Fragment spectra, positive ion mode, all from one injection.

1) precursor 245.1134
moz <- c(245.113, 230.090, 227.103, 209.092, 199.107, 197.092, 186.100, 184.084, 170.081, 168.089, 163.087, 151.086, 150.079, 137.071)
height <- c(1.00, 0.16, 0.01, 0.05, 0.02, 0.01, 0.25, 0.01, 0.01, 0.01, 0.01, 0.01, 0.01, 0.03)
ion <- c("C10H17N2O5+ (precursor)", "C9H14N2O5+•", "C10H15N2O4+", "C10H13N2O3+", "C9H15N2O3+", "C9H13N2O3+", NA, NA, NA, NA, NA, "C8H11N2O+", NA, "C7H9N2O+")
Identity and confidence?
The ion is C10H17N2O5+. Class: Carboxylic acids and derivatives. Estimated probability 1.00. Elutes at 0.8 min.

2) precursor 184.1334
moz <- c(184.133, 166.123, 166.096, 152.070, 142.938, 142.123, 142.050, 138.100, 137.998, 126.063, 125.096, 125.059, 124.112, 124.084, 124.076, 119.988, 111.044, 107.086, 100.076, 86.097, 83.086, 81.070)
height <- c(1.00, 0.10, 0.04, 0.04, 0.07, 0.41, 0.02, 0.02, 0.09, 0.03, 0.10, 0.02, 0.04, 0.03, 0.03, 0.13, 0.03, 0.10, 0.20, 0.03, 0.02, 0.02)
ion <- c("C10H18NO2+ (precursor)", "C10H16NO+", NA, NA, NA, "C8H16NO+", NA, NA, NA, NA, "C8H13O+", "C7H9O2+", "C8H14N+", NA, "C7H10NO+", NA, "C6H7O2+", "C8H11+", "C5H10NO+", "C5H12N+", "C6H11+", "C6H9+")
Best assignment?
The ion is C10H18NO2+. Estimated probability 0.99. Elutes at 0.7 min.

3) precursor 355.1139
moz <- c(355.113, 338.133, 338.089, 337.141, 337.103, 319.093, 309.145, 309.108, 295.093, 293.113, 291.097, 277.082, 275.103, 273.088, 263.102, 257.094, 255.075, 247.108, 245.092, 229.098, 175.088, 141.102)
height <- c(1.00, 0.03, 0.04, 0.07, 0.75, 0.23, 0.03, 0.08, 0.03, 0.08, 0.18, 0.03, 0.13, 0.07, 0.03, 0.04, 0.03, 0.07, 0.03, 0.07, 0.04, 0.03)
ion <- c("C15H19N2O8+ (precursor)", NA, NA, NA, "C15H17N2O7+", "C15H15N2O6+", NA, "C14H17N2O6+", "C13H15N2O6+", "C14H17N2O5+", "C14H15N2O5+", NA, "C14H15N2O4+", "C14H13N2O4+", "C13H15N2O4+", NA, NA, "C13H15N2O3+", NA, NA, "C10H11N2O+", "C7H13N2O+")
What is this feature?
C15H19N2O8+; most likely C15H18N2O8 as [M+H]+. No structure assigned. Estimated probability 0.87. Elutes at 1.0 min.
Candidates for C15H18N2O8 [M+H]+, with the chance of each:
  O=C(O)CCCC(NC=CC1=CC(C(=O)O)=NC(C(=O)O)C1)C(=O)O (in silico) (0.08)
  Nc1c(CC(=O)O)c(N)c(CC(=O)O)c(CC(=O)O)c1CCC(=O)O (0.04)
  Nc1c(CCC(=O)O)c(CC(=O)O)c(N)c(CC(=O)O)c1CC(=O)O (0.03)
  other (0.85)

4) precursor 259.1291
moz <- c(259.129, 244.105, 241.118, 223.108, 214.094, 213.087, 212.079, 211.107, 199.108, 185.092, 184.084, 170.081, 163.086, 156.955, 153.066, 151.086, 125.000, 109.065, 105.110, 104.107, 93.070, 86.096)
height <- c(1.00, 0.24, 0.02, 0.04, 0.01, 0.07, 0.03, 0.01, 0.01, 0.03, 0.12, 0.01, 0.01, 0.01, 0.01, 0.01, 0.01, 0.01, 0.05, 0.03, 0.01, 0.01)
ion <- c("C11H19N2O5+ (precursor)", "C10H16N2O5+•", "C11H17N2O4+", "C11H15N2O3+", NA, "C9H13N2O4+", "C9H12N2O4+•", NA, "C9H15N2O3+", "C8H13N2O3+", "C8H12N2O3+•", "C8H12NO3+", NA, NA, NA, "C8H11N2O+", NA, NA, NA, "C5H14NO+", NA, NA)
What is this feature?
C11H19N2O5+; most likely C11H18N2O5 as [M+H]+. No structure assigned. Estimated probability 0.98. Elutes at 0.8 min.
Candidates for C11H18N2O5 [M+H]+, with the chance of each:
  aplysiapalythine C, CN=C1CC(O)(CO)CC(NCC(=O)O)=C1OC (0.29)
  COC1=C(NC=C(O)CO)CC(O)(CO)CC1=N (in silico) (0.06)
  other (0.65)

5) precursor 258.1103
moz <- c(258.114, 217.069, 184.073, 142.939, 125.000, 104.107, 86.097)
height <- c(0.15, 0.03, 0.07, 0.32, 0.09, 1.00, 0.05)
ion <- c(NA, NA, "C5H15NO4P+", NA, "C2H6O4P+", "C5H14NO+", "C5H12N+")
What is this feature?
The ion is C8H21NO6P+. Estimated probability 0.98. Elutes at 0.8 min.

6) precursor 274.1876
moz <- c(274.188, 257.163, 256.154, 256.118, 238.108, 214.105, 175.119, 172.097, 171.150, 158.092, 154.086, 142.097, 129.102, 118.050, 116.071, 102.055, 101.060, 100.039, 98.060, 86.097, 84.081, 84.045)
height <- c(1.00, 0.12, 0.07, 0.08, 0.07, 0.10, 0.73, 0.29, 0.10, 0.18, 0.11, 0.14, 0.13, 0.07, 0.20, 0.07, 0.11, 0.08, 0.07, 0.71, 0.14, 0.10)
ion <- c("C11H24N5O3+ (precursor)", NA, NA, NA, NA, "C8H14N4O3+•", "C6H15N4O2+", "C8H14NO3+", "C9H19N2O+", "C6H12N3O2+", "C8H12NO2+", "C6H12N3O+", "C6H13N2O+", "C4H8NO3+", "C5H10NO2+", "C4H8NO2+", "C5H9O2+", "C4H6NO2+", "C5H8NO+", "C5H12N+", "C5H10N+", "C4H6NO+")
What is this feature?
Ion formula probably C11H24N5O3+. Class: Carboxylic acids and derivatives. Estimated probability 0.89. Elutes at 1.0 min.

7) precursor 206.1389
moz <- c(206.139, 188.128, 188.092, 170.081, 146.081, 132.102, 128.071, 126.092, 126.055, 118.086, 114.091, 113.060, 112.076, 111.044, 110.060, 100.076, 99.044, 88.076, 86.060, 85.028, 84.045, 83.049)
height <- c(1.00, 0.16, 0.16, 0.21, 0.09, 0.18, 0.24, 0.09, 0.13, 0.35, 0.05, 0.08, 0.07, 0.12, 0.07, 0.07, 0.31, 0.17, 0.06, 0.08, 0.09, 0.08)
ion <- c("C9H20NO4+ (precursor)", "C9H18NO3+", NA, NA, "C6H12NO3+", "C6H14NO2+", "C6H10NO2+", "C7H12NO+", "C6H8NO2+", "C5H12NO2+", "C6H12NO+", "C6H9O2+", "C6H10NO+", "C6H7O2+", "C6H8NO+", "C5H10NO+", "C5H7O2+", "C4H10NO+", "C4H8NO+", "C4H5O2+", "C4H6NO+", "C5H7O+")
What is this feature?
The ion is C9H20NO4+. Estimated probability 1.00. Elutes at 0.8 min.

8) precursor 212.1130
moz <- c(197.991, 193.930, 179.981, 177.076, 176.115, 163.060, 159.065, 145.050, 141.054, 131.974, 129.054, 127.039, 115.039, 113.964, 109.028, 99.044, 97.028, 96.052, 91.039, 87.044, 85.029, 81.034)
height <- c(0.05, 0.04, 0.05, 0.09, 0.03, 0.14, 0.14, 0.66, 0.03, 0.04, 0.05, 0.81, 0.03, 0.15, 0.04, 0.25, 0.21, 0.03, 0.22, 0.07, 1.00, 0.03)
ion <- c(NA, NA, NA, "C7H13O5+", NA, "C6H11O5+", "C7H11O4+", "C6H9O4+", NA, NA, "C6H9O3+", "C6H7O3+", NA, NA, "C6H5O2+", "C5H7O2+", "C5H5O2+", NA, "C3H7O3+", "C4H7O2+", "C4H5O2+", NA)
Identity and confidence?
C7H18NO6+; most likely C7H14O6 as [M+NH4]+. No structure assigned. Class: Organooxygen compounds. Estimated probability 0.96. Elutes at 0.8 min.
Candidates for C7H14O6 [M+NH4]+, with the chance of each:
  Methyl beta-galactoside, COC1OC(CO)C(O)C(O)C1O (0.49)
  1-(5-hydroxy-4-methoxy-1,3-dioxan-2-yl)ethane-1,2-diol, COC1OC(C(O)CO)OCC1O (0.11)
  other (0.40)

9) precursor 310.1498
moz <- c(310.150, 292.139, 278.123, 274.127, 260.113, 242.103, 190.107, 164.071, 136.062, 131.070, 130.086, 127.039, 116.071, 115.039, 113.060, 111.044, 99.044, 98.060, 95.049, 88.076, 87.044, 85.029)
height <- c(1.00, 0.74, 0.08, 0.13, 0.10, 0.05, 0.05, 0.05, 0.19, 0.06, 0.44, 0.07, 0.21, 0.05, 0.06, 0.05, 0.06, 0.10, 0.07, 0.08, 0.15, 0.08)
ion <- c("C12H24NO8+ (precursor)", "C12H22NO7+", "C11H20NO7+", NA, "C11H18NO6+", "C11H16NO5+", "C8H16NO4+", "C9H10NO2+", NA, "C6H11O3+", "C6H12NO2+", "C6H7O3+", "C5H10NO2+", "C5H7O3+", "C6H9O2+", "C6H7O2+", "C5H7O2+", "C5H8NO+", "C6H7O+", "C4H10NO+", "C4H7O2+", "C4H5O2+")
Best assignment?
C12H24NO8+; most likely C12H23NO8 as [M+H]+. No structure assigned. Estimated probability 0.96. Elutes at 0.9 min.

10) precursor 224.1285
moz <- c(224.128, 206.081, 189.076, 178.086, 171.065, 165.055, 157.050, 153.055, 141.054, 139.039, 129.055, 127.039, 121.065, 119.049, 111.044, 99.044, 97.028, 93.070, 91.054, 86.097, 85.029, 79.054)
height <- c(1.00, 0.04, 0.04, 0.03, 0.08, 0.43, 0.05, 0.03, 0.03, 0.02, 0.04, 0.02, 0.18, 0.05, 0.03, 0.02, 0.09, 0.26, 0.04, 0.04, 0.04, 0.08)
ion <- c("C12H18NO3+ (precursor)", NA, NA, "C10H12NO2+", NA, "C9H9O3+", NA, "C8H9O3+", "C7H9O3+", "C7H7O3+", "C6H9O3+", "C6H7O3+", "C8H9O+", "C8H7O+", "C6H7O2+", "C5H7O2+", "C5H5O2+", "C7H9+", "C7H7+", "C5H12N+", "C4H5O2+", "C6H7+")
Annotation?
The ion is C12H18NO3+. Estimated probability 0.99. Elutes at 0.9 min.

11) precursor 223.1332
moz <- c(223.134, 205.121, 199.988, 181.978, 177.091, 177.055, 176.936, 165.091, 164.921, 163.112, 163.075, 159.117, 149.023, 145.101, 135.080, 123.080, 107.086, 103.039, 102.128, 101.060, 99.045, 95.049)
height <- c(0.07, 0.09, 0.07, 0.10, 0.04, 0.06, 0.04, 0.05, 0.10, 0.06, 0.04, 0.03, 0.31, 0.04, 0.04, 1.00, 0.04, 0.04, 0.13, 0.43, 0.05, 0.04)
ion <- c("C13H19O3+ (precursor)", NA, NA, NA, NA, NA, NA, "C10H13O2+", NA, "C11H15O+", NA, NA, NA, NA, NA, NA, NA, NA, NA, "C5H9O2+", "C5H7O2+", NA)
Which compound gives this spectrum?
C13H19O3+; most likely C13H18O3 as [M+H]+. No structure assigned. Estimated probability 0.91. Elutes at 0.8 min.

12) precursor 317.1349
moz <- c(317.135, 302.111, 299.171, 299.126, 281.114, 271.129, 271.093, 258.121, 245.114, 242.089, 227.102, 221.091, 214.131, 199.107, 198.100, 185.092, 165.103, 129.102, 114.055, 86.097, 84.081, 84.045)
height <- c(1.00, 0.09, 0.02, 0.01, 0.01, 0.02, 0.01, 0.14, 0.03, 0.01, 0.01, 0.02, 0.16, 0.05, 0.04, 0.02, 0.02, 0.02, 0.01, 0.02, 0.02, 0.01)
ion <- c("C13H21N2O7+ (precursor)", "C12H18N2O7+•", NA, NA, "C13H17N2O5+", "C12H19N2O5+", "C11H15N2O6+", "C11H18N2O5+•", "C10H17N2O5+", NA, "C10H15N2O4+", NA, NA, "C9H15N2O3+", "C9H14N2O3+•", "C8H13N2O3+", "C9H13N2O+", "C6H13N2O+", "C5H8NO2+", "C5H12N+", "C5H10N+", "C4H6NO+")
What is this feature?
C13H21N2O7+; most likely C13H20N2O7 as [M+H]+. No structure assigned. Class: Carboxylic acids and derivatives. Estimated probability 0.99. Elutes at 0.9 min.
Candidates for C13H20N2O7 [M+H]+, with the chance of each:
  COC1=C(NC(C)C(=O)O)CC(O)(CO)CC1=NCC(=O)O (in silico) (0.08)
  COC1=C(NC(CO)C(=O)O)CC(CO)CC1=NCC(=O)O (0.06)
  COC1=C(NCC(=O)O)CC(O)(CO)CC1=NC=C(O)CO (in silico) (0.04)
  other (0.82)

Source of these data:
Source given for the study: environmental samples
Mass spectrometer: Q Exactive
Study design: Non-targeted metabolomics of dissolved organic matter extracted from seawater of a Patagonian fjord. Samples were taken at several stations and depths.
Preparation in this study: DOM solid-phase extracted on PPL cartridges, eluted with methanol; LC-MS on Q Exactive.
This injection: extract: PPL solid-phase extraction, methanol; setting: water depth 2 m; material: seawater dissolved organic matter (PPL extract)
Project: DOM - Patagonia Fjord
